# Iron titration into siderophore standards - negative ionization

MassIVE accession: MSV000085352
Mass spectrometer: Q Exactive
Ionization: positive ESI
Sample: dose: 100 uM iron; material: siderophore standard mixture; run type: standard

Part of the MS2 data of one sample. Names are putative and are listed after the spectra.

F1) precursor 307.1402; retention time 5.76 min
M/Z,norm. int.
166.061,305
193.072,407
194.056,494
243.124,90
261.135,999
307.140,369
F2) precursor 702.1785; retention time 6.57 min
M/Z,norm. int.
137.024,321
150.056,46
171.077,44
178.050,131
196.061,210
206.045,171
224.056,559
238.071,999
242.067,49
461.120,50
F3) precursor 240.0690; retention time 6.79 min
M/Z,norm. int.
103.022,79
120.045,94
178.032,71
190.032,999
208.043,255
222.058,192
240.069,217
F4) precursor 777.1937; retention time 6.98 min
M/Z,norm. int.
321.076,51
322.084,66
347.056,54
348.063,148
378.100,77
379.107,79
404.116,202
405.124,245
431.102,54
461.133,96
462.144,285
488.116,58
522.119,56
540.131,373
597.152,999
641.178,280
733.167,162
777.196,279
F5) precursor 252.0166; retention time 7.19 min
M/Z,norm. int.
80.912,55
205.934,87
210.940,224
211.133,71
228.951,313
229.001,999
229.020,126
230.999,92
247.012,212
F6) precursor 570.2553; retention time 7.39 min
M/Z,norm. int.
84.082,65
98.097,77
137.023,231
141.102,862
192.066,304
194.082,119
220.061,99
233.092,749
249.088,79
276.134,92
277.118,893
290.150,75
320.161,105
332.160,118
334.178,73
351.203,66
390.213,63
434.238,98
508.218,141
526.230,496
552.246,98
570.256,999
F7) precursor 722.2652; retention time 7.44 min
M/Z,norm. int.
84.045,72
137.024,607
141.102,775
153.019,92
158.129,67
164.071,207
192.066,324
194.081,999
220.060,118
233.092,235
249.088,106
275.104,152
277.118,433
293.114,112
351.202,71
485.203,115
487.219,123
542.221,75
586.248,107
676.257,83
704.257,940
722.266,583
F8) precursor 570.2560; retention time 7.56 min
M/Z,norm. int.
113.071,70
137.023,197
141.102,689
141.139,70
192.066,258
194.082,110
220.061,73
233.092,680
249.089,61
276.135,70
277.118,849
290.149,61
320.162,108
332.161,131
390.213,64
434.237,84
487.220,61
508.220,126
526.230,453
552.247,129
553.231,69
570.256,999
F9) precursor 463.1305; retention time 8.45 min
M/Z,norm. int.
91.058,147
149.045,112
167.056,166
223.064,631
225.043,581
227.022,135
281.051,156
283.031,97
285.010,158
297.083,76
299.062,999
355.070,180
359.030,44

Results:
F1 (307.1402): C14H19N4O4+; most likely C14H18N4O4 as [M+H]+. No structure assigned.
Candidates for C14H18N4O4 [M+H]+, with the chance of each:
- CCC(C)C(NC(=O)c1cc(C)c2c(=O)[nH][nH]c2n1)C(=O)O (in silico) (14%)
- other (86%)
Fragment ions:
- 166.061 C7H8N3O2+
- 193.072 C8H9N4O2+
- 194.056 C8H8N3O3+
- 243.124 C13H15N4O+ (CH2O2 + H2O lost)
- 261.135 C13H17N4O2+ (CH2O2 lost)
- 307.140 C14H19N4O4+ (precursor)
F2 (702.1785): C31H32N3O16+; most likely C31H31N3O16 as [M+H]+. No structure assigned. Likely class: Benzene and substituted derivatives.
Candidates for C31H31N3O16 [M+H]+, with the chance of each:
- COC(=O)C(COC(=O)C(COC(=O)C(CO)NC(=O)c1cccc(O)c1O)NC(=O)c1cccc(O)c1O)NC(=O)c1cccc(O)c1O (in silico) (22%)
- other (78%)
Fragment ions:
- 137.024 C7H5O3+
- 150.056 C8H8NO2+
- 171.077 C7H11N2O3+
- 178.050 C9H8NO3+
- 196.061 C9H10NO4+
- 206.045 C10H8NO4+
- 224.056 C10H10NO5+
- 238.071 C11H12NO5+
- 461.120 C21H21N2O10+
F3 (240.0690): C11H14NO3S+; most likely C11H13NO3S as [M+H]+. No structure assigned.
Candidates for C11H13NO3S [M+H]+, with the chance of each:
- COC(O)C1CSC(c2ccccc2O)=N1 (in silico) (9%)
- COCC1(O)CSC(c2ccccc2O)=N1 (in silico) (4%)
- COC1(CO)CSC(c2ccccc2O)=N1 (in silico) (3%)
- COC1SC(c2ccccc2O)=NC1CO (in silico) (3%)
- other (81%)
Fragment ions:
- 103.022 C4H7OS+
- 120.045 C7H6NO+
- 178.032 C9H8NOS+ (C2H6O2 lost)
- 190.032 C10H8NOS+ (CH6O2 lost)
- 208.043 C10H10NO2S+ (CH4O lost)
- 222.058 C11H12NO2S+ (H2O lost)
- 240.069 C11H14NO3S+ (precursor)
F4 (777.1937): Unassigned.
F5 (252.0166): No confident match or formula.
F6 (570.2553): The ion is C28H36N5O8+.
Fragment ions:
- 84.082 C5H10N+
- 98.097 C6H12N+
- 137.023 C7H5O3+
- 141.102 C7H13N2O+
- 192.066 C10H10NO3+
- 194.082 C10H12NO3+
- 233.092 C12H13N2O3+
- 249.088 C12H13N2O4+
- 276.134 C14H18N3O3+
- 277.118 C14H17N2O4+
- 290.150 C15H20N3O3+
- 320.161 C16H22N3O4+
- 332.160 C17H22N3O4+
- 351.203 C17H27N4O4+
- 526.230 C26H32N5O7+ (C2H4O lost)
- 552.246 C28H34N5O7+ (H2O lost)
- 570.256 C28H36N5O8+ (precursor)
F7 (722.2652): Best formula C35H42ClF2N3O9 as [M+H]+; not identified further.
Fragment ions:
- 84.045 C4H6NO+
- 137.024 C7H5O3+
- 141.102 C7H13N2O+
- 153.019 C7H5O4+
- 158.129 C7H16N3O+
- 164.071 C9H10NO2+
- 192.066 C10H10NO3+
- 194.081 C10H12NO3+
- 220.060 C11H10NO4+
- 233.092 C12H13N2O3+
- 277.118 C14H17N2O4+
- 485.203 C24H32ClF2N2O4+
- 487.219 C24H34ClF2N2O4+
- 704.257 C35H41ClF2N3O8+ (H2O lost)
- 722.266 C35H43ClF2N3O9+ (precursor)
F8 (570.2560): The ion is C28H36N5O8+. Estimated probability 0.92.
Fragment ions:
- 113.071 C5H9N2O+
- 137.023 C7H5O3+
- 141.102 C7H13N2O+
- 141.139 C8H17N2+
- 192.066 C10H10NO3+
- 194.082 C10H12NO3+
- 220.061 C11H10NO4+
- 233.092 C12H13N2O3+
- 276.135 C14H18N3O3+
- 277.118 C14H17N2O4+
- 320.162 C16H22N3O4+
- 332.161 C17H22N3O4+
- 487.220 C24H31N4O7+ (C4H5NO lost)
- 508.220 C26H30N5O6+ (C2H6O2 lost)
- 526.230 C26H32N5O7+ (C2H4O lost)
- 552.247 C28H34N5O7+ (H2O lost)
- 553.231 C28H33N4O8+ (NH3 lost)
- 570.256 C28H36N5O8+ (precursor)
F9 (463.1305): [M+H-2H2O]+ of C23H25F3N2O5S; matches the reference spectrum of CC1CN(c2ccc(OC(F)(F)F)cc2)CC(C)N1S(=O)(=O)c1cccc2c1CC(C(=O)O)C2.
Fragment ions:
- 91.058 C4H11S+
- 281.051 C16H11NO2S+•
- 299.062 C16H13NO3S+•
- 355.070 C19H10F3N2O2+
- 359.030 C17H9F2N2O3S+
